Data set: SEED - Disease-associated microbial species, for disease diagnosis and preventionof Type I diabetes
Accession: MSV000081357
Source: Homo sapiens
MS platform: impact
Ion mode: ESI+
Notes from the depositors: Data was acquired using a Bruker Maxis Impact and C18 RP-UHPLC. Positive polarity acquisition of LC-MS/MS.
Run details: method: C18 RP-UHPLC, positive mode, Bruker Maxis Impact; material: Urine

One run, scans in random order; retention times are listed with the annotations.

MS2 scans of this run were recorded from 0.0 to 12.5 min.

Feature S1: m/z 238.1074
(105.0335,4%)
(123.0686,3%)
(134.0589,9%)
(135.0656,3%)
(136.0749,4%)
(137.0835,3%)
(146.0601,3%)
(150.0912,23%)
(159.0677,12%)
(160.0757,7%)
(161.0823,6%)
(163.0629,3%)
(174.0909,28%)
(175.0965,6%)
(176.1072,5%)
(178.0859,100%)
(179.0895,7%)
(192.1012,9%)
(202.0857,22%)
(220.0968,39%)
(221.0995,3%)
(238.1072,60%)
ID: Ion C12H16NO4+, likely [M+H]+ of C12H15NO4; structure open. Estimated probability 0.86. Retention 0.4 min.
Assigned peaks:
238.1072: C12H16NO4+ precursor
220.0968: C12H14NO3+
202.0857: C12H12NO2+
192.1012: C11H14NO2+
178.0859: C10H12NO2+
176.1072: C11H14NO+
174.0909: C11H12NO+
161.0823: C7H13O4+
160.0757: C10H10NO+
150.0912: C9H12NO+
134.0589: C8H8NO+

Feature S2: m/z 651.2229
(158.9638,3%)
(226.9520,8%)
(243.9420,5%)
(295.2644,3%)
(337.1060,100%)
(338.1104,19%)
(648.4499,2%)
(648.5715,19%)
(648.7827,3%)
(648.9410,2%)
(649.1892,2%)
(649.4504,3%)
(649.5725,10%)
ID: Ion formula C36H36NaO10+; adduct and structure open. Estimated probability 0.98. Retention 11.7 min.

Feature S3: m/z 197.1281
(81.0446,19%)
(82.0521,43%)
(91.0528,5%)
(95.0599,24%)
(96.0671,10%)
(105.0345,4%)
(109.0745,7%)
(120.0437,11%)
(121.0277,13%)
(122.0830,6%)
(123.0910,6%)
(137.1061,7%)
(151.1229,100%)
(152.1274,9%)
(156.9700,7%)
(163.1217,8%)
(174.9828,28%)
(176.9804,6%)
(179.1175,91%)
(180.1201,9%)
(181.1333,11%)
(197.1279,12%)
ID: Ion C10H17N2O2+, likely [M+H]+ of C10H16N2O2; structure open. Estimated probability 0.96. Retention 0.8 min.
Structure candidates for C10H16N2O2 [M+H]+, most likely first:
7-(1H-imidazol-2-yl)heptanoic acid, O=C(O)CCCCCCc1ncc[nH]1, p=0.15
7-(1H-imidazol-5-yl)heptanoic acid, O=C(O)CCCCCCc1cnc[nH]1, p=0.08
something else, p=0.77
Assigned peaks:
197.1279: C10H17N2O2+ precursor
179.1175: C10H15N2O+
151.1229: C9H15N2+
137.1061: C8H13N2+
123.0910: C7H11N2+
120.0437: C7H6NO+
109.0745: C6H9N2+
105.0345: C7H5O+
95.0599: C5H7N2+
91.0528: C7H7+
81.0446: C4H5N2+

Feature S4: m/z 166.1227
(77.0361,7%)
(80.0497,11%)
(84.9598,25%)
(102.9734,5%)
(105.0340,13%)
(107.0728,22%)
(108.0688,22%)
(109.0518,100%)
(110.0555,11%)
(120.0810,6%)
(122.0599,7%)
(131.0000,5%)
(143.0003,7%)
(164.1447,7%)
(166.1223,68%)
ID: Ion formula C10H16NO+; adduct and structure open. Estimated probability 0.99. Retention 2.9 min.
Assigned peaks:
166.1223: C10H16NO+ precursor
122.0599: C7H8NO+
120.0810: C8H10N+
80.0497: C5H6N+

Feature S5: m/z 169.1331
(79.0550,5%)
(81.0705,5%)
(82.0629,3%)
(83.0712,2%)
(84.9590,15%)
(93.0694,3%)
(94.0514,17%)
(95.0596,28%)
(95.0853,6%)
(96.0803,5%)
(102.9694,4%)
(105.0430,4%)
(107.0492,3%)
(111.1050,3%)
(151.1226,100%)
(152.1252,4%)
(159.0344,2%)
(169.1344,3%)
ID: Ion formula C9H17N2O+; adduct and structure open. Estimated probability 0.99. Retention 2.6 min.
Assigned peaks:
169.1344: C9H17N2O+ precursor
151.1226: C9H15N2+
96.0803: C6H10N+
95.0853: C7H11+
95.0596: C5H7N2+
81.0705: C6H9+
79.0550: C6H7+

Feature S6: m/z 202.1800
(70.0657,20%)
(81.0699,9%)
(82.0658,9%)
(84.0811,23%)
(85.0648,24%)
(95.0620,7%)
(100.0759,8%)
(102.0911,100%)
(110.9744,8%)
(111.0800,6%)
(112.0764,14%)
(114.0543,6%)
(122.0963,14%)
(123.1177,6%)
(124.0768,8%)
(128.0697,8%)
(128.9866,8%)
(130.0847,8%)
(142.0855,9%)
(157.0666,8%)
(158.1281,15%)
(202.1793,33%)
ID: Ion formula C11H24NO2+; adduct and structure open. Estimated probability 0.98. Retention 0.4 min.
Assigned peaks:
202.1793: C11H24NO2+ precursor
130.0847: C6H12NO2+
123.1177: C9H15+
122.0963: C8H12N+
111.0800: C7H11O+
102.0911: C5H12NO+
100.0759: C5H10NO+
85.0648: C5H9O+
84.0811: C5H10N+
82.0658: C5H8N+
81.0699: C6H9+
70.0657: C4H8N+

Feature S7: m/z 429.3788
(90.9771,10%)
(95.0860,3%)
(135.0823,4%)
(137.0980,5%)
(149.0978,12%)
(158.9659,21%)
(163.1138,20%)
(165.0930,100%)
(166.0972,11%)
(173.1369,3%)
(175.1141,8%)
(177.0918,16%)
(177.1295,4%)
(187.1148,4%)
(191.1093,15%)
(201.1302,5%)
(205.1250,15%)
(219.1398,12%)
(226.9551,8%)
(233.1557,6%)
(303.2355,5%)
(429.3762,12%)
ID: Ion formula C29H49O2+; adduct and structure open. Estimated probability 0.99. Retention 10.2 min.
Structure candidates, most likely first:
Cc1c(C)c2c(c(C)c1O)C=CC(C)(CCCC(C)CCCC(C)CCCC(C)C)O2 as [M+H]+, p=0.12
Tocopherylquinone, CC1=C(C)C(=O)C(CCC(C)(O)CCCC(C)CCCC(C)CCCC(C)C)=C(C)C1=O as [M+H-H2O]+, p=0.09
Cc1c(C)c2c(c(C)c1O)CCC(C)(CCCC(C)CCCC(C)CCCC(C)(C)O)O2 as [M+H-H2O]+, p=0.04
13-hydroxy-alpha-tocopherol, Cc1c(C)c2c(c(C)c1O)CCC(C)(CCCC(C)CCCC(C)CCCC(C)CO)O2 as [M+H-H2O]+, p=0.03
something else, p=0.72
Assigned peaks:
429.3762: C29H49O2+ precursor
303.2355: C20H31O2+
233.1557: C15H21O2+
219.1398: C14H19O2+
177.0918: C11H13O2+
165.0930: C10H13O2+
163.1138: C11H15O+
149.0978: C10H13O+
137.0980: C9H13O+
135.0823: C9H11O+

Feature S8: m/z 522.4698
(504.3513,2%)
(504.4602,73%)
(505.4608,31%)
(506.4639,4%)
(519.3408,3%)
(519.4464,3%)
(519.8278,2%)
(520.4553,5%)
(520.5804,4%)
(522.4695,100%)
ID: Level 4: C29H65NO4P+. Retention 11.6 min.
Assigned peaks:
522.4695: C29H65NO4P+ precursor
504.4602: C29H63NO3P+

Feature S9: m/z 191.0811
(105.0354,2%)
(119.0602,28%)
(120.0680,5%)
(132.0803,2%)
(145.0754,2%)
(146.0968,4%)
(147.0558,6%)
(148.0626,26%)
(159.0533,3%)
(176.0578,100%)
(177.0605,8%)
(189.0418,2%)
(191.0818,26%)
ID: Ion C10H11N2O2+, likely [M+H]+ of C10H10N2O2; structure open. Estimated probability 0.96. Retention 0.7 min.
Assigned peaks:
191.0818: C10H11N2O2+ precursor
147.0558: C8H7N2O+
119.0602: C7H7N2+

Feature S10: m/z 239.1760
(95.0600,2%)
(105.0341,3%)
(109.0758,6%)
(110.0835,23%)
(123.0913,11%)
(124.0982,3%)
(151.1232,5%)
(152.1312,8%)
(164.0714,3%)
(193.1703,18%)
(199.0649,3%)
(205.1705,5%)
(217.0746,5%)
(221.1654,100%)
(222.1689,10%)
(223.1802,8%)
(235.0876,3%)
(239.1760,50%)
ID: Ion C13H23N2O2+, likely [M+H]+ of C13H22N2O2; structure open. Estimated probability 0.95. Retention 3.1 min.
Assigned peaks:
239.1760: C13H23N2O2+ precursor
221.1654: C13H21N2O+
193.1703: C12H21N2+
151.1232: C9H15N2+
123.0913: C7H11N2+
109.0758: C6H9N2+

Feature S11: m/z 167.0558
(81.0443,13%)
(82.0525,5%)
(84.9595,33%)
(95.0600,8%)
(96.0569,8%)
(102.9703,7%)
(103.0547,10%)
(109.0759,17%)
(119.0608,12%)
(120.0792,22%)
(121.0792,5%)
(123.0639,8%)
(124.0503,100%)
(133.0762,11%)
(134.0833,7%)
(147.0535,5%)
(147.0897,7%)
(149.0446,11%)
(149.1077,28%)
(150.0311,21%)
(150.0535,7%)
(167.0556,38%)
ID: Ion C6H7N4O2+, likely [M+H]+ of C6H6N4O2; structure open. Estimated probability 0.97. Retention 0.4 min.
Structure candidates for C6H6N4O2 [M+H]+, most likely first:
3-Methylxanthine, Cn1c(=O)[nH]c(=O)c2[nH]cnc21, p=0.35
7-methylxanthine, Cn1cnc2nc(O)nc(O)c21, p=0.09
something else, p=0.56
Assigned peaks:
167.0556: C6H7N4O2+ precursor
150.0311: C6H4N3O2+
149.0446: C6H5N4O+
124.0503: C5H6N3O+
96.0569: C4H6N3+
95.0600: C5H7N2+
81.0443: C4H5N2+

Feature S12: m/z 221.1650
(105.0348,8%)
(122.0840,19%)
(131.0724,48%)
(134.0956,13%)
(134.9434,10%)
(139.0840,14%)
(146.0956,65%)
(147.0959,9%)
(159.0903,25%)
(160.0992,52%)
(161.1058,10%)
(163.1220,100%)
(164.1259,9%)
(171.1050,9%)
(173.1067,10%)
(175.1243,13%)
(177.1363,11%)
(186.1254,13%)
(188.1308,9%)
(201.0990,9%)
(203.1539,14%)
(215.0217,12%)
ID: Ion C13H21N2O+, likely [M+H]+ of C13H20N2O; structure open. Estimated probability 0.79. Retention 1.9 min.
Assigned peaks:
203.1539: C13H19N2+
175.1243: C11H15N2+
173.1067: C11H13N2+
163.1220: C10H15N2+
161.1058: C10H13N2+
159.0903: C10H11N2+
146.0956: C10H12N+
134.0956: C9H12N+
105.0348: C7H5O+

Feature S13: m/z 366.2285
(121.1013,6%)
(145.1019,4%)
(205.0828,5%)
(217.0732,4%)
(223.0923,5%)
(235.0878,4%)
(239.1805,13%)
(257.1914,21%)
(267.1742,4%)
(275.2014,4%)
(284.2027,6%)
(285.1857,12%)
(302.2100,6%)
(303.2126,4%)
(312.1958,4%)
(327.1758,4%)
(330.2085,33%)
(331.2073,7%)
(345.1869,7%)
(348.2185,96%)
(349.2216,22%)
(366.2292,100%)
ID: Ion C20H32NO5+, likely [M+H]+ of C20H31NO5; structure open. Estimated probability 0.76. Retention 3.1 min.
Assigned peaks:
366.2292: C20H32NO5+ precursor
348.2185: C20H30NO4+
330.2085: C20H28NO3+
312.1958: C20H26NO2+
302.2100: C19H28NO2+
285.1857: C19H25O2+
284.2027: C19H26NO+
275.2014: C18H27O2+
267.1742: C19H23O+
257.1914: C18H25O+
239.1805: C18H23+
145.1019: C11H13+
121.1013: C9H13+

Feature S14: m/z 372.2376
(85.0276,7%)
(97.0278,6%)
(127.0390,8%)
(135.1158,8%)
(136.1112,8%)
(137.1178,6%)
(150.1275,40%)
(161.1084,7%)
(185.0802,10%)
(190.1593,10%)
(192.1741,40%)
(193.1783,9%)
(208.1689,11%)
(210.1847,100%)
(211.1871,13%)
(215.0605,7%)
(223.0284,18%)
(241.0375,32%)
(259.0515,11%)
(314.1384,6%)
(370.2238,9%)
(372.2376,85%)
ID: Ion C19H34NO6+, likely [M+H]+ of C19H33NO6; structure open. Estimated probability 0.90. Retention 2.5 min.
Assigned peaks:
372.2376: C19H34NO6+ precursor
210.1847: C13H24NO+
208.1689: C13H22NO+
192.1741: C13H22N+
190.1593: C13H20N+
185.0802: C9H13O4+
150.1275: C10H16N+
136.1112: C9H14N+
135.1158: C10H15+
127.0390: C6H7O3+
97.0278: C5H5O2+
85.0276: C4H5O2+
